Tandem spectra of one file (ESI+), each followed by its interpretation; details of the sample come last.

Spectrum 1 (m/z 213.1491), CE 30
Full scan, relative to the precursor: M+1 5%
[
(82.9450 : 26)
(95.0493 : 17) = C6H7O+
(111.0441 : 100) = C6H7O2+
(125.0602 : 25) = C7H9O2+ (C5H12O lost)
(135.1169 : 18) = C10H15+ (C2H6O3 lost)
(141.0009 : 41)
(145.1015 : 21) = C11H13+ (CH8O3 lost)
(158.0274 : 20)
(163.1116 : 32) = C11H15O+ (CH6O2 lost)
(181.1225 : 87) = C11H17O2+ (CH4O lost)
]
C12H21O3+; most likely C12H20O3 as [M+H]+. No structure assigned. Confidence 0.93. tR 46 s.
Chance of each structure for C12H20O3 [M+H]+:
  3-hexylidene-4-methoxy-5-methyloxolan-2-one, CCCCCC=C1C(=O)OC(C)C1OC, p=6%
  3-hexan-2-yl-4-(methoxymethyl)-2H-furan-5-one, CCCCC(C)C1=C(COC)C(=O)OC1, p=4%
  5-methoxy-3,4-dimethyl-5-pentylfuran-2-one, CCCCCC1(OC)OC(=O)C(C)=C1C, p=4%
  something else, p=86%

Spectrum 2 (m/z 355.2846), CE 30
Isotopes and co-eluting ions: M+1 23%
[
(81.0700 : 26) = C6H9+
(83.0857 : 37) = C6H11+
(85.1013 : 39) = C6H13+
(95.0857 : 40) = C7H11+
(97.1014 : 35) = C7H13+
(109.1013 : 19) = C8H13+
(111.1170 : 17) = C8H15+
(113.0962 : 44) = C7H13O+
(299.2585 : 42) = C18H35O3+ (C3H4O lost)
(355.2846 : 100) = C21H39O4+ (precursor)
]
Composition C21H39O4+; not identified further. Confidence 1.00. tR 75 s.

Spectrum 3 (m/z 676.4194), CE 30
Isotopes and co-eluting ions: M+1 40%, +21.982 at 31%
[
(79.0544 : 7) = C6H7+
(81.0700 : 8) = C6H9+
(93.0700 : 6) = C7H9+
(95.0855 : 6) = C7H11+
(107.0856 : 7) = C8H11+
(135.1167 : 5) = C10H15+
(184.0739 : 7) = C5H15NO4P+
(213.8580 : 5)
(389.2692 : 4) = C24H37O4+
(535.3997 : 100) = C32H55O6+
]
Composition C34H63NO10P+; not identified further. Confidence 0.90. tR 110 s.

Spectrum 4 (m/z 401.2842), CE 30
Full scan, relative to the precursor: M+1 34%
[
(93.0697 : 40) = C7H9+
(109.0650 : 52) = C7H9O+
(119.0858 : 60) = C9H11+
(131.0858 : 58) = C10H11+
(133.1013 : 76) = C10H13+
(145.1012 : 100) = C11H13+
(157.1012 : 50) = C12H13+
(173.1326 : 54) = C13H17+
(187.1487 : 53) = C14H19+
(401.2853 : 51) = C29H37O+ (precursor)
]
Formula only (level 4): ion C29H37O+; adduct uncertain. tR 110 s.

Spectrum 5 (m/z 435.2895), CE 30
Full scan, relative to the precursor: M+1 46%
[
(109.0650 : 100) = C7H9O+
(151.0752 : 5) = C9H11O2+
(157.1015 : 6) = C12H13+
(165.0914 : 7) = C10H13O2+
(183.1169 : 6) = C14H15+
(197.1323 : 5) = C15H17+
(221.1539 : 6) = C14H21O2+
(227.1431 : 6) = C16H19O+
(343.2268 : 8) = C22H31O3+ (C7H8 lost)
(435.2904 : 29) = C29H39O3+ (precursor)
]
Composition C29H39O3+; not identified further. Confidence 0.98. tR 114 s.

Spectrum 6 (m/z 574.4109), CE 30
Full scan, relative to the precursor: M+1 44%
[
(109.1013 : 22) = C8H13+
(121.1016 : 15)
(123.1168 : 25) = C9H15+
(151.1122 : 33) = C10H15O+
(227.1794 : 100) = C17H23+
(253.1963 : 19) = C19H25+
(401.3204 : 55)
(419.3321 : 65)
(461.3401 : 29)
(479.3526 : 17) = C32H47O3+ (C2H9NO3 lost)
]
C34H56NO6+; most likely C34H52O6 as [M+NH4]+. No structure assigned. Confidence 0.91. tR 118 s.

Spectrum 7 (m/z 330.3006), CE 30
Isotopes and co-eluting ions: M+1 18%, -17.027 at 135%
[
(83.0856 : 10) = C6H11+
(85.1011 : 11) = C6H13+
(95.0857 : 9) = C7H11+
(97.1013 : 22) = C7H13+
(109.1009 : 9) = C8H13+
(113.0961 : 12) = C7H13O+
(219.1200 : 9)
(245.2257 : 9)
(299.2581 : 100) = C18H35O3+ (CH5N lost)
(313.2746 : 9) = C19H37O3+ (NH3 lost)
]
Composition C19H40NO3+; not identified further. Confidence 0.93. tR 148 s.

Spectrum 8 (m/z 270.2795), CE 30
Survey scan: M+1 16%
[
(71.0857 : 1) = C5H11+
(85.1009 : 1) = C6H13+
(88.0758 : 1) = C4H10NO+
(102.0912 : 2) = C5H12NO+
(116.1069 : 1) = C6H14NO+
(219.1110 : 1)
(270.2795 : 100) = C17H36NO+ (precursor)
]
C17H36NO+; most likely C17H35NO as [M+H]+. No structure assigned. Confidence 0.94. tR 154 s.

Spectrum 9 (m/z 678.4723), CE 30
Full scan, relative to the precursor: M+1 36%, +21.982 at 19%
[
(86.0965 : 7) = C5H12N+
(125.0001 : 3)
(184.0736 : 100) = C5H15NO4P+
(678.4725 : 14) = C35H69NO9P+ (precursor)
]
Composition C35H69NO9P+; not identified further. Class: Glycerophospholipids. Confidence 0.98. tR 168 s.

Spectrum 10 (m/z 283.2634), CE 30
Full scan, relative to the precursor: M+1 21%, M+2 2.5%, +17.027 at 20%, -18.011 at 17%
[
(71.0857 : 91) = C5H11+
(81.0701 : 75) = C6H9+
(83.0857 : 100) = C6H11+
(85.1014 : 71) = C6H13+
(95.0857 : 85) = C7H11+
(97.1014 : 84) = C7H13+
(121.1014 : 60)
(135.1169 : 87) = C10H15+
(149.1330 : 71) = C11H17+
(247.2422 : 90) = C18H31+ (2 H2O lost)
]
Composition C18H35O2+; not identified further. Confidence 1.00. tR 178 s.

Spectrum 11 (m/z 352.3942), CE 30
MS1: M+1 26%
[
(71.0858 : 4) = C5H11+
(74.0964 : 1)
(83.0857 : 4) = C6H11+
(85.1014 : 3) = C6H13+
(88.0944 : 1)
(88.1008 : 1)
(270.3159 : 23) = C18H40N+ (C6H10 lost)
(352.3942 : 100) = C24H50N+ (precursor)
]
Composition C24H50N+; not identified further. Class: Organonitrogen compounds. Confidence 1.00. tR 186 s.

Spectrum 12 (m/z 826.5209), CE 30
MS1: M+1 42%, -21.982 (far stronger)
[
(71.0730 : 2)
(86.0965 : 24) = C5H12N+
(124.9999 : 4)
(146.9820 : 3)
(184.0735 : 92)
(349.1977 : 2)
(643.4550 : 100)
(767.4474 : 42) = C39H69NaO11P+ (C3H9N lost)
(808.5505 : 9)
(826.5219 : 21) = C42H78NNaO11P+ (precursor)
]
Composition C42H78NNaO11P+; not identified further. Class: Glycerophospholipids. Confidence 0.93. tR 192 s.

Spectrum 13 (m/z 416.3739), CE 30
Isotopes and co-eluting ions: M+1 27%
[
(85.1017 : 7) = C6H13+
(111.0436 : 11) = C6H7O2+
(117.0548 : 100) = C5H9O3+
(119.0856 : 13) = C9H11+
(120.0890 : 15)
(129.0546 : 37) = C6H9O3+
(147.0656 : 32) = C6H11O4+
(339.2908 : 31) = C21H39O3+ (C3H11NO lost)
(377.9937 : 7)
(381.3000 : 9)
]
Composition C24H50NO4+; not identified further. Class: Glycerolipids. Confidence 1.00. tR 209 s.

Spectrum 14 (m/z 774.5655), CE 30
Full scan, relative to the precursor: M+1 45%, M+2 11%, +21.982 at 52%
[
(86.0966 : 12) = C5H12N+
(125.0000 : 6) = C2H6O4P+
(184.0736 : 100) = C5H15NO4P+
(774.5657 : 9) = C42H81NO9P+ (precursor)
]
Composition C42H81NO9P+; not identified further. Confidence 0.95. tR 211 s.

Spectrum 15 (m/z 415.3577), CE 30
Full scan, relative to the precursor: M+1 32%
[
(81.0700 : 6) = C6H9+
(95.0857 : 5) = C7H11+
(97.1014 : 3) = C7H13+
(109.1014 : 3) = C8H13+
(119.0857 : 9) = C9H11+
(159.1172 : 3) = C12H15+
(175.1120 : 5) = C12H15O+
(379.3368 : 5) = C28H43+ (2 H2O lost)
(397.3470 : 10) = C28H45O+ (H2O lost)
(415.3575 : 100) = C28H47O2+ (precursor)
]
C28H47O2+; most likely C28H46O2 as [M+H]+. No structure assigned. Class: Steroids and steroid derivatives. Confidence 0.83. tR 212 s.
Chance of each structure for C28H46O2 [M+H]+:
  7-Ketocampesterol, CC(C)C(C)CCC(C)C1CCC2C3C(=O)C=C4CC(O)CCC4(C)C3CCC12C, p=12%
  CC(C)C(C)CCC(C)C1CCC2C3C(C=O)=C4CC(O)CCC4(C)C3CCC12C, p=10%
  5a-Campestan-3,6-dion, CC(C)C(C)CCC(C)C1CCC2C3CC(=O)C4CC(=O)CCC4(C)C3CCC12C, p=4%
  CCC(CCCC1CCC2C3C(=O)C=C4CC(O)CCC4(C)C3CCC12C)C(C)C, p=4%
  CC(CCCC(C)(C)C)C1CCC2C3C(=O)C=C4CC(O)CCC4(C)C3CCC12C, p=3%
  something else, p=67%

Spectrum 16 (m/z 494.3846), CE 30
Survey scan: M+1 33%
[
(71.0858 : 5) = C5H11+
(81.0702 : 3)
(83.0855 : 2)
(85.1013 : 5) = C6H13+
(95.0858 : 4)
(109.1011 : 2)
(154.0864 : 4)
(228.1232 : 2)
(341.3055 : 100) = C21H41O3+
(494.3843 : 20) = C29H52NO5+ (precursor)
]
Level 4: C29H52NO5+. tR 216 s.

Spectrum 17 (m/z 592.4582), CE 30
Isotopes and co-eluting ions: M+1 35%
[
(83.0857 : 21)
(95.0856 : 17)
(109.1013 : 13) = C8H13+
(135.1172 : 15) = C10H15+
(147.1169 : 22) = C11H15+
(159.1166 : 13) = C12H15+
(161.1326 : 21) = C12H17+
(175.1485 : 15)
(297.2584 : 29) = C22H33+
(395.3674 : 100) = C29H47+
]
C35H58O6, [M+NH4]+: Stigmasterol glucoside or an isomer (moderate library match). CCC(C=CC(C)C1CCC2C3CC=C4CC(OC5OC(CO)C(O)C(O)C5O)CCC4(C)C3CCC12C)C(C)C. Class: Lipids and lipid-like molecules / Steroids and steroid derivatives. tR 217 s.

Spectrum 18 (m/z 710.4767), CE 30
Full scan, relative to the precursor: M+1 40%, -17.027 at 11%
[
(79.0543 : 13) = C6H7+
(81.0701 : 16) = C6H9+
(93.0700 : 17) = C7H9+
(95.0857 : 16) = C7H11+
(107.0856 : 11) = C8H11+
(121.1014 : 15)
(135.1170 : 12) = C10H15+
(261.2215 : 15) = C18H29O+
(335.2581 : 9) = C21H35O3+
(595.4725 : 100) = C35H66NO4P+•
]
Composition C39H69NO8P+; not identified further. Class: Glycerophospholipids. Confidence 0.92. tR 229 s.

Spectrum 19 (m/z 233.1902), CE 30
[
(79.0543 : 11) = C6H7+
(93.0701 : 16) = C7H9+
(107.0860 : 12) = C8H11+
(121.1014 : 22)
(133.1011 : 10) = C10H13+
(135.1170 : 43) = C10H15+ (C6H10O lost)
(149.1327 : 19) = C11H17+ (C5H8O lost)
(173.1331 : 10) = C13H17+ (C3H8O lost)
(215.1797 : 54) = C16H23+ (H2O lost)
(233.1904 : 100) = C16H25O+ (precursor)
]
Composition C16H25O+; not identified further. Confidence 1.00. tR 234 s.

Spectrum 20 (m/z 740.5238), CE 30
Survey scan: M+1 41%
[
(86.0965 : 13) = C5H12N+
(125.0000 : 7) = C2H6O4P+
(184.0734 : 100) = C5H15NO4P+
(740.5232 : 4) = C41H75NO8P+ (precursor)
]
C41H75NO8P+; most likely C41H74NO8P as [M+H]+. No structure assigned. Class: Glycerophospholipids. Confidence 0.95. tR 239 s.

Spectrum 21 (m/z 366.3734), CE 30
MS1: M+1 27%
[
(83.0856 : 2)
(88.0758 : 2)
(102.0914 : 2)
(284.2950 : 75) = C18H38NO+ (C6H10 lost)
(366.3732 : 100) = C24H48NO+ (precursor)
]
C24H48NO+; most likely C24H47NO as [M+H]+. No structure assigned. Confidence 0.82. tR 241 s.
Chance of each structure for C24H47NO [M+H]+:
  N-cyclohexyloctadecanamide, CCCCCCCCCCCCCCCCCC(=O)NC1CCCCC1, p=46%
  something else, p=54%

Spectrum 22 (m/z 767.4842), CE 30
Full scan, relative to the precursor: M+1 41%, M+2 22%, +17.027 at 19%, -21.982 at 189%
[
(81.0700 : 14) = C6H9+
(95.0857 : 12) = C7H11+
(195.0031 : 100) = C3H9NaO6P+
(309.2427 : 17) = C19H33O3+
(310.2461 : 12)
(335.2583 : 12) = C21H35O3+
(336.2620 : 11)
(573.4880 : 10) = C37H65O4+
(595.4700 : 9)
(767.4830 : 25) = C40H73NaO10P+ (precursor)
]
Ion formula probably C40H73NaO10P+. tR 249 s.

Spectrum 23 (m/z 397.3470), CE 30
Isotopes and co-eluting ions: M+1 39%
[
(81.0697 : 4) = C6H9+
(83.0492 : 2) = C5H7O+
(83.0857 : 29) = C6H11+
(95.0856 : 3) = C7H11+
(97.0650 : 43) = C6H9O+
(109.0649 : 34) = C7H9O+
(125.1327 : 20) = C9H17+
(271.2064 : 3) = C19H27O+
(327.2687 : 3) = C23H35O+ (C5H10 lost)
(397.3469 : 100) = C28H45O+ (precursor)
]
Composition C28H45O+; not identified further. Class: Steroids and steroid derivatives. Confidence 1.00. tR 271 s.

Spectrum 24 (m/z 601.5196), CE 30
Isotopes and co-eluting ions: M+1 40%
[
(71.0857 : 11) = C5H11+
(79.0544 : 9) = C6H7+
(81.0700 : 19) = C6H9+
(85.1013 : 8) = C6H13+
(93.0701 : 13) = C7H9+
(95.0857 : 21) = C7H11+
(107.0857 : 7) = C8H11+
(109.1013 : 11) = C8H13+
(121.1014 : 11)
(601.5193 : 100) = C39H69O4+ (precursor)
]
Composition C39H69O4+; not identified further. Class: Glycerolipids. Confidence 1.00. tR 273 s.

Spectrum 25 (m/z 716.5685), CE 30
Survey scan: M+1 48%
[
(81.0700 : 8)
(95.0857 : 9)
(121.1014 : 10)
(264.2690 : 12) = C18H34N+
(272.2582 : 8) = C16H34NO2+
(282.2795 : 25) = C18H36NO+
(518.4932 : 7) = C34H64NO2+
(536.5043 : 100) = C34H66NO3+
(554.5150 : 30)
(575.4955 : 13)
]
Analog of HexCer 34:0;O4; mass difference -18.0106, -H2O. Ion formula C40H78NO9+. The link is tentative. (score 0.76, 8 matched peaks). tR 282 s.

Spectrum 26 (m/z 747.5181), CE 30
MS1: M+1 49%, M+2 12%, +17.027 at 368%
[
(81.0700 : 9) = C6H9+
(83.0856 : 21) = C6H11+
(95.0856 : 11) = C7H11+
(97.1014 : 19) = C7H13+
(109.1014 : 6) = C8H13+
(111.1169 : 7) = C8H15+
(121.1013 : 6)
(135.1169 : 5) = C10H15+
(184.0736 : 7)
(575.5040 : 100) = C37H67O4+
]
Ion formula probably C40H76O10P+. tR 283 s.

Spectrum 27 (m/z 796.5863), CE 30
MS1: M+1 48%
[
(86.0965 : 10) = C5H12N+
(125.0000 : 5) = C2H6O4P+
(184.0735 : 100) = C5H15NO4P+
(796.5856 : 5) = C45H83NO8P+ (precursor)
]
Ion formula probably C45H83NO8P+. tR 294 s.

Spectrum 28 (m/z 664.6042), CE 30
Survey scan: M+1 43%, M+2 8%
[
(81.0700 : 96) = C6H9+
(93.0699 : 54) = C7H9+
(95.0857 : 100) = C7H11+
(107.0856 : 60) = C8H11+
(109.1013 : 80) = C8H13+
(119.0857 : 46) = C9H11+
(121.1014 : 61)
(123.1166 : 34) = C9H15+
(135.1168 : 48) = C10H15+
(149.1323 : 36) = C11H17+
]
C45H78NO2+; most likely C45H74O2 as [M+NH4]+. No structure assigned. Class: Prenol lipids. Confidence 0.91. tR 324 s.
Chance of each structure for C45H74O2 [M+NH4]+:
  CC(C)=CCCC(C)=CCCC(C)=CCCC(C)C(=O)CCC(C)=CCCC(C)=CCCC(C)=CCCC(C)=CCCC(C)=CCO, p=5%
  CC(=CCCC(C)=CCCC(C)=CCCC(C)=CCCC(C)=CCCC(C)=CCCC(C)=CCCC(C)=CCO)CC=CC(C)(C)O, p=4%
  CC(C)=CCCC(C)=CCCC(C)=CCCC(C)=CCCC(C)=CCCC(C)=CCCC(C)=CCCC(C)=CCCC1(C)OC1CO, p=4%
  CC(C)=CCCC(C)=CCCC(C)=CCCC(C)=CCCC(C)=CCCC1(C)OC1CCC(C)=CCCC(C)=CCCC(C)=CCO, p=4%
  something else, p=83%

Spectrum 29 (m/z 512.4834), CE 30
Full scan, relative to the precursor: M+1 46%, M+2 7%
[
(81.0700 : 100) = C6H9+
(93.0701 : 20) = C7H9+
(95.0857 : 52) = C7H11+
(107.0856 : 26) = C8H11+
(109.1013 : 37) = C8H13+
(121.1014 : 32)
(123.1171 : 19) = C9H15+
(135.1170 : 16) = C10H15+
(149.1328 : 26) = C11H17+
(161.1323 : 11) = C12H17+
]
Composition C35H62NO+; not identified further. Class: Prenol lipids. Confidence 0.97. tR 329 s.

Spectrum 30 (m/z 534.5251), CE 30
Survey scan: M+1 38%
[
(82.0652 : 3)
(252.2686 : 10) = C17H34N+
(264.2686 : 100) = C18H34N+
(282.2792 : 13) = C18H36NO+
(516.5142 : 2)
(534.5248 : 9) = C35H68NO2+ (precursor)
]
Composition C35H68NO2+; not identified further. Confidence 1.00. tR 353 s.

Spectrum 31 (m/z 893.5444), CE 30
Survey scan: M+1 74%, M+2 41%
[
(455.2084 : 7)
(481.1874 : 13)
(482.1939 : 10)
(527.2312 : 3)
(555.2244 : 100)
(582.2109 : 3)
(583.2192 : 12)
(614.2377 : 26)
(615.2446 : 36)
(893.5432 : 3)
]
Not annotated. tR 370 s.

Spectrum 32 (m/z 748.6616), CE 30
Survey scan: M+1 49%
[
(81.0700 : 100) = C6H9+
(93.0701 : 39) = C7H9+
(95.0857 : 66) = C7H11+
(105.0700 : 26) = C8H9+
(107.0857 : 42) = C8H11+
(109.1014 : 46) = C8H13+
(119.0858 : 29) = C9H11+
(121.1014 : 47)
(135.1170 : 25) = C10H15+
(149.1327 : 27) = C11H17+
]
Ion formula probably C50H86NO3+. Confidence 0.58. tR 375 s.

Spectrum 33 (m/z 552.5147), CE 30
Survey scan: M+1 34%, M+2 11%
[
(81.0701 : 100) = C6H9+
(93.0702 : 23) = C7H9+
(95.0857 : 76) = C7H11+
(107.0856 : 40) = C8H11+
(109.1014 : 66) = C8H13+
(121.1014 : 55)
(123.1169 : 38) = C9H15+
(135.1174 : 33) = C10H15+
(149.1327 : 49) = C11H17+
(163.1482 : 27) = C12H19+
]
Composition C38H66NO+; not identified further. Confidence 0.92. tR 389 s.

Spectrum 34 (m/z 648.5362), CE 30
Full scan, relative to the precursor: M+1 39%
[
(81.0699 : 26) = C6H9+
(93.0699 : 33) = C7H9+
(107.0856 : 25) = C8H11+
(121.1014 : 49)
(135.1172 : 53) = C10H15+
(149.1327 : 37) = C11H17+
(163.1484 : 31) = C12H19+
(215.1797 : 92) = C16H23+
(233.1906 : 100) = C16H25O+
(381.3146 : 28) = C27H41O+
]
Formula only (level 4): ion C43H70NO3+; adduct uncertain. tR 421 s.

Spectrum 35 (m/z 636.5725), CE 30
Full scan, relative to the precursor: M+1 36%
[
(81.0701 : 100) = C6H9+
(93.0700 : 31) = C7H9+
(95.0856 : 70) = C7H11+
(107.0854 : 35) = C8H11+
(109.1014 : 54) = C8H13+
(121.1014 : 40)
(123.1169 : 25) = C9H15+
(135.1169 : 30) = C10H15+
(149.1332 : 43) = C11H17+
(161.1325 : 21) = C12H17+
]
C43H74NO2+; most likely C43H70O2 as [M+NH4]+. No structure assigned. Confidence 0.76. tR 480 s.

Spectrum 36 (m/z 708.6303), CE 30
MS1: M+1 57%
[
(81.0701 : 33) = C6H9+
(95.0857 : 31) = C7H11+
(105.0702 : 17) = C8H9+
(109.1014 : 22) = C8H13+
(123.1171 : 18) = C9H15+
(159.1169 : 29) = C12H15+
(187.1479 : 16) = C14H19+
(279.2321 : 33) = C18H31O2+
(395.3674 : 100) = C29H47+
(413.3778 : 80) = C29H49O+
]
C47H82NO3+; most likely C47H78O3 as [M+NH4]+. No structure assigned. Class: Steroids and steroid derivatives. Confidence 0.95. tR 489 s.

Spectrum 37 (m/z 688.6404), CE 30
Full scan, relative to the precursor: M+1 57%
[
(81.0700 : 100) = C6H9+
(93.0701 : 28) = C7H9+
(95.0857 : 67) = C7H11+
(107.0857 : 36) = C8H11+
(109.1014 : 49) = C8H13+
(121.1014 : 46)
(123.1170 : 33) = C9H15+
(135.1170 : 29) = C10H15+
(149.1327 : 39) = C11H17+
(163.1482 : 27) = C12H19+
]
Formula only (level 4): C48H78O, [M+NH4]+. tR 495 s.

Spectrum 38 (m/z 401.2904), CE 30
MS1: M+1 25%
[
(71.0857 : 75) = C5H11+
(81.0336 : 53) = C5H5O+
(81.0699 : 64) = C6H9+
(83.0857 : 47) = C6H11+
(85.0285 : 82) = C4H5O2+
(85.1013 : 60) = C6H13+
(95.0857 : 100) = C7H11+
(109.1013 : 57) = C8H13+
(127.0392 : 80) = C6H7O3+
(239.2371 : 78) = C16H31O+
]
Composition C22H41O6+; not identified further. Confidence 1.00. tR 497 s.

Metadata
Organism: Arabidopsis thaliana
Instrument: Thermo Q Exactive HF hybrid Orbitrap
Material: plant tissue
Method: lipidomics, CSH C18, positive mode
Dataset: Arabidopsis Nit1 knockout metabolomics
Repository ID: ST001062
